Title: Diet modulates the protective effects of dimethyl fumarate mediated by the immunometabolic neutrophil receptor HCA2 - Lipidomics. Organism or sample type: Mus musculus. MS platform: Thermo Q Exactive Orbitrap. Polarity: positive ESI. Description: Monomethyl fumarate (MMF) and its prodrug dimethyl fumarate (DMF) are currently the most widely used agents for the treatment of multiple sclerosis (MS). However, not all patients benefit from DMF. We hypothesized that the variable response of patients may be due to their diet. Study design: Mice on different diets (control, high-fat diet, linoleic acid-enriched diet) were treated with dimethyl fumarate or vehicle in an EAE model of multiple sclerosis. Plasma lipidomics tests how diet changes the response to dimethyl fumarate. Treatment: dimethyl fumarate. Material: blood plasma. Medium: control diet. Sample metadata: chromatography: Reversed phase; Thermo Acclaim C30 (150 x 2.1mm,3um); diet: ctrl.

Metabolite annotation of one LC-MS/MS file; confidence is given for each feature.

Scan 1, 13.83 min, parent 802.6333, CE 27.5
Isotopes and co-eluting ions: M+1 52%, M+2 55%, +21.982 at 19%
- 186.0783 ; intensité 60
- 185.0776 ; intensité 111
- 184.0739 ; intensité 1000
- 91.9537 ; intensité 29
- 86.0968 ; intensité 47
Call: Lipid: PC 37:1 (C45H88NO8P, [M+H]+).
Annotated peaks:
  86.0968 C5H12N+
  184.0739 C5H15NO4P+

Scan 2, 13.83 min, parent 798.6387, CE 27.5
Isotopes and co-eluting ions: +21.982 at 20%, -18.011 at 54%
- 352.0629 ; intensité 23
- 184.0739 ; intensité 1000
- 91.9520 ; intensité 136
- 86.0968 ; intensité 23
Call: ether phosphatidylcholine; PC O-38:3; C46H88NO7P; [M+H]+. Only the total of carbons and double bonds is known.
Annotated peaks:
  184.0739 C5H15NO4P+

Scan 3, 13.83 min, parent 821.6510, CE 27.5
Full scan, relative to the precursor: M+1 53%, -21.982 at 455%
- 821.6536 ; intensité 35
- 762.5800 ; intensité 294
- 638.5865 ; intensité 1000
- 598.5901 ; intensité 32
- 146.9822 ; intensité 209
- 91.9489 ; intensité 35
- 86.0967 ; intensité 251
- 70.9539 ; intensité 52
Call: C46H91N2NaO6P+; most likely C46H91N2O6P as [M+Na]+. No structure assigned. Likely class: Sphingolipids.
Annotated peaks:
  86.0967 C5H12N+
  146.9822 C2H5NaO4P+
  762.5800 C43H82NNaO6P+
  821.6536 C46H91N2NaO6P+ (precursor)

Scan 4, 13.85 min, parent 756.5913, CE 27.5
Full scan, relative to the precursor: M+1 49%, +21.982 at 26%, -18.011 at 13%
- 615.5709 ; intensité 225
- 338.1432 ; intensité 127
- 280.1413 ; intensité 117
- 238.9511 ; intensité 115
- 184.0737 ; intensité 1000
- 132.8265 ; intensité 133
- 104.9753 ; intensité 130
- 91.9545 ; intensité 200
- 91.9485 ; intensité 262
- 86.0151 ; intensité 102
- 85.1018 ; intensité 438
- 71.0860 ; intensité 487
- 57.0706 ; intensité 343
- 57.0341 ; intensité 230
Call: Ion formula C43H83NO7P+; adduct and structure open. Likely class: Glycerophospholipids.
Annotated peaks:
  57.0341 C3H5O+
  57.0706 C4H9+
  71.0860 C5H11+
  85.1018 C6H13+
  184.0737 C5H15NO4P+
  615.5709 C41H75O3+

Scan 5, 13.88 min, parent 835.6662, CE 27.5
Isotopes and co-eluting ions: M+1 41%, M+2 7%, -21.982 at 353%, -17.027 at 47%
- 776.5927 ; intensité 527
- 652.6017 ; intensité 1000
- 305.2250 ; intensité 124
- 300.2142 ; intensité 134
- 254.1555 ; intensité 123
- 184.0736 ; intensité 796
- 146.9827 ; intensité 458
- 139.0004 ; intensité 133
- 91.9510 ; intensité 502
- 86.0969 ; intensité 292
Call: C47H93N2NaO6P+; most likely C47H93N2O6P as [M+Na]+. No structure assigned. Likely class: Sphingolipids.
Annotated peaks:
  86.0969 C5H12N+
  146.9827 C2H5NaO4P+
  254.1555 C17H20NO+
  776.5927 C44H84NNaO6P+

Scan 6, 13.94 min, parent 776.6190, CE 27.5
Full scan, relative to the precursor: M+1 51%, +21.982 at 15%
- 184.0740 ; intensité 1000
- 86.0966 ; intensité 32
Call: Lipid PC 35:0 (C43H86NO8P, [M+H]+); chains and positions are not fixed.
Annotated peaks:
  184.0740 C5H15NO4P+

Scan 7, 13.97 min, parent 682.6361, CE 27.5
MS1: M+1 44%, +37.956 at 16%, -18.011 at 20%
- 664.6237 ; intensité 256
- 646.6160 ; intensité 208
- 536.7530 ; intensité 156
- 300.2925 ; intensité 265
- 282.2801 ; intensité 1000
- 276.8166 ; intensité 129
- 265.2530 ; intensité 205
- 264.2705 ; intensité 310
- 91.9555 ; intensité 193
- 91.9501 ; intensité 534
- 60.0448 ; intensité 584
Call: C42H84NO5+; most likely C42H83NO5 as [M+H]+. No structure assigned. Likely class: Sphingolipids.
Annotated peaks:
  60.0448 C2H6NO+
  264.2705 C18H34N+
  265.2530 C18H33O+
  282.2801 C18H36NO+
  300.2925 C18H38NO2+
  646.6160 C42H80NO3+
  664.6237 C42H82NO4+

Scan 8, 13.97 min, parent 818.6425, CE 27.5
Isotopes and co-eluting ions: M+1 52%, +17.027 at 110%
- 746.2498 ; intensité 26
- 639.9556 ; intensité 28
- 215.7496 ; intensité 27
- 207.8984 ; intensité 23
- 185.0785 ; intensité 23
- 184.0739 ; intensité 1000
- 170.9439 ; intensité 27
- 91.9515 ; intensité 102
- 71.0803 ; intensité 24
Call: Ion formula C47H90NNaO6P+; adduct and structure open. Another ion of the same compound would help confirm this.

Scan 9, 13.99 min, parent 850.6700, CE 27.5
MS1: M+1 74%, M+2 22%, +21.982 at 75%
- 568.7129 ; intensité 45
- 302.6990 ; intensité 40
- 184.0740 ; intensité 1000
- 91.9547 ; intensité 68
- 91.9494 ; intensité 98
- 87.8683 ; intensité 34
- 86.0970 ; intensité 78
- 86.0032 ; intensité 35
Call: [M+H]+ of PC O-42:5, C50H92NO7P (rule-based lipid annotation). Sum composition; the individual chains are not resolved.
Annotated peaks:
  86.0970 C5H12N+
  184.0740 C5H15NO4P+

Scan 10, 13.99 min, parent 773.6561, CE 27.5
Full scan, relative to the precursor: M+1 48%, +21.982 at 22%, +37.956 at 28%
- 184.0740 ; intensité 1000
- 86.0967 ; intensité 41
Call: Lipid: SM 39:1;O2 (C44H89N2O6P, [M+H]+).
Annotated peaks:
  86.0967 C5H12N+
  184.0740 C5H15NO4P+

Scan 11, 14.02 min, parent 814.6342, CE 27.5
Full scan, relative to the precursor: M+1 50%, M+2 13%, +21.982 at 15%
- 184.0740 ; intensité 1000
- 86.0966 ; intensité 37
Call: C46H89NO8P+; most likely C46H88NO8P as [M+H]+. No structure assigned. Likely class: Glycerophospholipids.
Annotated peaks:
  184.0740 C5H15NO4P+

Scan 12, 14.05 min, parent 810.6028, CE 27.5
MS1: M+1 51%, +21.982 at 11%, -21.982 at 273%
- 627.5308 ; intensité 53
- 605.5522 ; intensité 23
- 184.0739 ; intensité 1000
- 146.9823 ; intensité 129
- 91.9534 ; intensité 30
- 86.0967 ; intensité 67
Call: Ion formula C44H86NNaO8P+; adduct and structure open. Likely class: Glycerophospholipids.
Annotated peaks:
  86.0967 C5H12N+
  146.9823 C2H5NaO4P+

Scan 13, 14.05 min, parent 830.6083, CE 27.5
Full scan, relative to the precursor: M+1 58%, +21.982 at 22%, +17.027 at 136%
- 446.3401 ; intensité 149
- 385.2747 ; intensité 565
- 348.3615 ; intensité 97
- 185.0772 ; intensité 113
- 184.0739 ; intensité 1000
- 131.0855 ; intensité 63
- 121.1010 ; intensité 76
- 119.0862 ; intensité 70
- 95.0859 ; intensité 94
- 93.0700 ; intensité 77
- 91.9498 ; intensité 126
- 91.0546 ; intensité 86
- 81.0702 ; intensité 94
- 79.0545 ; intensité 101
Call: Ion formula C49H85NO7P+; adduct and structure open. Likely class: Glycerophospholipids.
Annotated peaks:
  79.0545 C6H7+
  81.0702 C6H9+
  91.0546 C7H7+
  93.0700 C7H9+
  95.0859 C7H11+
  119.0862 C9H11+
  121.1010 C9H13+
  131.0855 C10H11+
  184.0739 C5H15NO4P+
  348.3615 C24H46N+
  446.3401 C24H49NO4P+

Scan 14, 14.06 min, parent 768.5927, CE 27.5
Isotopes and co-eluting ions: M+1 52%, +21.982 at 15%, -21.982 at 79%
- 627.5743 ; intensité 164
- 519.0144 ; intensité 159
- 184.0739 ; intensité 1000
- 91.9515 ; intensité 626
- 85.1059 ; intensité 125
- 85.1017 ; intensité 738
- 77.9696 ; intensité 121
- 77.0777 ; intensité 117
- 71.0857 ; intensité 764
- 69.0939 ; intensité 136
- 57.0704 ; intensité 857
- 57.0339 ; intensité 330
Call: The ion is best explained as C44H83NO7P+.
Annotated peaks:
  57.0339 C3H5O+
  57.0704 C4H9+
  71.0857 C5H11+
  85.1017 C6H13+
  184.0739 C5H15NO4P+
  627.5743 C42H75O3+

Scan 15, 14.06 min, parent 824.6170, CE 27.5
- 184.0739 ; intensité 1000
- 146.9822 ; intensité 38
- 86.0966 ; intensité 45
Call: C47H87NO8P+; most likely C47H86NO8P as [M+H]+. No structure assigned. Likely class: Glycerophospholipids.
Annotated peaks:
  86.0966 C5H12N+
  184.0739 C5H15NO4P+

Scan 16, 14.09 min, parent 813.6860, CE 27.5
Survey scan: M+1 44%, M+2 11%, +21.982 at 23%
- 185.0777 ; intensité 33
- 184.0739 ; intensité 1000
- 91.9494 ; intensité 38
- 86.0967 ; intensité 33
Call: SM 42:2;O2, C47H93N2O6P, [M+H]+; sphingomyelin by its class-specific fragments. Sum composition; the individual chains are not resolved.
Annotated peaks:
  184.0739 C5H15NO4P+

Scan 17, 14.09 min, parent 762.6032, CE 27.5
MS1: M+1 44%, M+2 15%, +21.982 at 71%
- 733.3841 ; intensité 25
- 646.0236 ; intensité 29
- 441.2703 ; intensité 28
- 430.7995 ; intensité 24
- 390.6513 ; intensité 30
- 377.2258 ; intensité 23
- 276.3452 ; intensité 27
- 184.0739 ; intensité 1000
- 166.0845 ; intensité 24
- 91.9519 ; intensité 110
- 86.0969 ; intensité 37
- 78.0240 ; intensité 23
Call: [M+H]+ of PC 34:0, C42H84NO8P (rule-based lipid annotation). Sum composition; the individual chains are not resolved.
Annotated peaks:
  184.0739 C5H15NO4P+

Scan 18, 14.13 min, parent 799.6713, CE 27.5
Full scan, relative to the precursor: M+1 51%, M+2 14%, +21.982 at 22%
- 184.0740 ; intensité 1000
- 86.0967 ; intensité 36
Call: sphingomyelin; SM 41:2;O2; C46H91N2O6P; [M+H]+. Only the total of carbons and double bonds is known.
Annotated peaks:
  184.0740 C5H15NO4P+

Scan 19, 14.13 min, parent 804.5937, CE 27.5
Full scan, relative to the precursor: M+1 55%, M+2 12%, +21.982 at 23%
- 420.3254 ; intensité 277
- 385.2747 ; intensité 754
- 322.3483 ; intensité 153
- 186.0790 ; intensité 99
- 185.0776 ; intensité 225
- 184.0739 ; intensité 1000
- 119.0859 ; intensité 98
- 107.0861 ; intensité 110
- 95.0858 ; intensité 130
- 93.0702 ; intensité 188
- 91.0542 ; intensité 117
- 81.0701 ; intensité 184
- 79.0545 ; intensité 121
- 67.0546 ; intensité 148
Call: Ion formula C47H83NO7P+; adduct and structure open. Likely class: Glycerophospholipids.
Annotated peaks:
  67.0546 C5H7+
  79.0545 C6H7+
  81.0701 C6H9+
  91.0542 C7H7+
  93.0702 C7H9+
  95.0858 C7H11+
  107.0861 C8H11+
  119.0859 C9H11+
  184.0739 C5H15NO4P+
  322.3483 C22H44N+

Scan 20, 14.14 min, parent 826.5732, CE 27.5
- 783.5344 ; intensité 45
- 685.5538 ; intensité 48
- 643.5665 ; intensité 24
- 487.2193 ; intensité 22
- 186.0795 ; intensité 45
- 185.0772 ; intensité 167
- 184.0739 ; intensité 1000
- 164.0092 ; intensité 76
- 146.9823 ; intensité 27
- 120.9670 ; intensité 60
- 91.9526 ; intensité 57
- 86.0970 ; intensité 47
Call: Ion formula C47H82NNaO7P+; adduct and structure open. Likely class: Glycerophospholipids. Another ion of the same compound would help confirm this.
Annotated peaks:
  86.0970 C5H12N+
  164.0092 C2H8NNaO4P+
  783.5344 C45H77NaO7P+

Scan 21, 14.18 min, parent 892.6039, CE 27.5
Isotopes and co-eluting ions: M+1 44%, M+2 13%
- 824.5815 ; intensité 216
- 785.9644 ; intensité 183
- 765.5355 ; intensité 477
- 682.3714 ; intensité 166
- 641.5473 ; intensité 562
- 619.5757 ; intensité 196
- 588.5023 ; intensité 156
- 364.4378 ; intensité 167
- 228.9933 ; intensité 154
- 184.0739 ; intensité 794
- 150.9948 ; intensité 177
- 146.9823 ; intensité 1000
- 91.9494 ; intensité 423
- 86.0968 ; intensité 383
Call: No annotation.

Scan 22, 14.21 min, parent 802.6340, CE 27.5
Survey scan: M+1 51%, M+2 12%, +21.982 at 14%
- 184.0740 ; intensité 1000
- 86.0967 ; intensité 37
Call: Lipid PC 37:1 (C45H88NO8P, [M+H]+); chains and positions are not fixed.
Annotated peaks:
  184.0740 C5H15NO4P+

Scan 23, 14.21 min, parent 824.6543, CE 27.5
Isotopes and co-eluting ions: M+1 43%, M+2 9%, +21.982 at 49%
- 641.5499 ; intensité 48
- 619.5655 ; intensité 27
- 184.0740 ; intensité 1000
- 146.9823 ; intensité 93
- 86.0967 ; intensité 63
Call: Lipid PC O-40:4 (C48H90NO7P, [M+H]+); chains and positions are not fixed.
Annotated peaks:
  86.0967 C5H12N+
  184.0740 C5H15NO4P+
  641.5499 C42H73O4+

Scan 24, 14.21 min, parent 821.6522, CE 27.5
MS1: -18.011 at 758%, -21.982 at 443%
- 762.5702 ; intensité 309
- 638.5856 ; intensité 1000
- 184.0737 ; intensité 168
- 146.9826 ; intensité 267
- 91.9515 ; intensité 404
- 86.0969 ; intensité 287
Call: Lipid SM 41:2;O2 (C46H91N2O6P, [M+Na]+); chains and positions are not fixed.
Annotated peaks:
  86.0969 C5H12N+
  146.9826 C2H5NaO4P+

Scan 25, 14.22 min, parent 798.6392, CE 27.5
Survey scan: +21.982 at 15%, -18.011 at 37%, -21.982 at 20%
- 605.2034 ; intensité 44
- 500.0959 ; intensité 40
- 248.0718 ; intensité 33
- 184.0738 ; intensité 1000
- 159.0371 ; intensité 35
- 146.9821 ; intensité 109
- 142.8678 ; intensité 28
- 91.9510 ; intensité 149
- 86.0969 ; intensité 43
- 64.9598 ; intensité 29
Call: C46H89NO7P+; most likely C46H88NO7P as [M+H]+. No structure assigned. Likely class: Glycerophospholipids.
Annotated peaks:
  86.0969 C5H12N+
  184.0738 C5H15NO4P+

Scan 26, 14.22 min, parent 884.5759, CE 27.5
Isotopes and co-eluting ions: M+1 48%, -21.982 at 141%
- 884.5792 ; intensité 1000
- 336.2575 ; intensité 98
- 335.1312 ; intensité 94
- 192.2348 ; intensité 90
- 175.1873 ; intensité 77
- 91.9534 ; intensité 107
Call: Unassigned.

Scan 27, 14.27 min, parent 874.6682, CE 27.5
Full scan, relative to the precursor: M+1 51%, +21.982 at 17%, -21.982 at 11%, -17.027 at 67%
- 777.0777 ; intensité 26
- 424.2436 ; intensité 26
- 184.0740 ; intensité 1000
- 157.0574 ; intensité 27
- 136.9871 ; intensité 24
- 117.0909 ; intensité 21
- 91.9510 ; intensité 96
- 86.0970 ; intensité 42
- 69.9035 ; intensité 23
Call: Level 3: PC O-44:7 | C52H92NO7P | [M+H]+.
Annotated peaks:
  86.0970 C5H12N+
  184.0740 C5H15NO4P+

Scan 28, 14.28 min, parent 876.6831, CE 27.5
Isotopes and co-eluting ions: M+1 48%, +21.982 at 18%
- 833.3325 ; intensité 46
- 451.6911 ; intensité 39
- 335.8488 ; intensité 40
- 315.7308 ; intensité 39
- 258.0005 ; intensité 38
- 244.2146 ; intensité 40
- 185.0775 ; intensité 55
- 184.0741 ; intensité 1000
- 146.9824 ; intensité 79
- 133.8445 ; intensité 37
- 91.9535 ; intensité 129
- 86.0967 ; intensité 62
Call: Lipid PC O-44:6 (C52H94NO7P, [M+H]+); chains and positions are not fixed.
Annotated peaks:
  86.0967 C5H12N+
  184.0741 C5H15NO4P+

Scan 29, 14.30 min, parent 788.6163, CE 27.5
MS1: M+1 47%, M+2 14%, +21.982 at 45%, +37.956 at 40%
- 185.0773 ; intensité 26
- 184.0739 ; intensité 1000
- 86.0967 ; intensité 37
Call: Fragments are those of a phosphatidylcholine. Mass fits PC 36:1, C44H86NO8P, as [M+H]+. Sum composition; the individual chains are not resolved.
Annotated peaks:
  184.0739 C5H15NO4P+

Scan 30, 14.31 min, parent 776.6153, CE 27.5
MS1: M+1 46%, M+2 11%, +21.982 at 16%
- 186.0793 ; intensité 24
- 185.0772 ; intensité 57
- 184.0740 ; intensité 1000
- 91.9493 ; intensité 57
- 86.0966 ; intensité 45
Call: PC 35:0, C43H86NO8P, [M+H]+; phosphatidylcholine by its class-specific fragments.
Annotated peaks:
  86.0966 C5H12N+
  184.0740 C5H15NO4P+
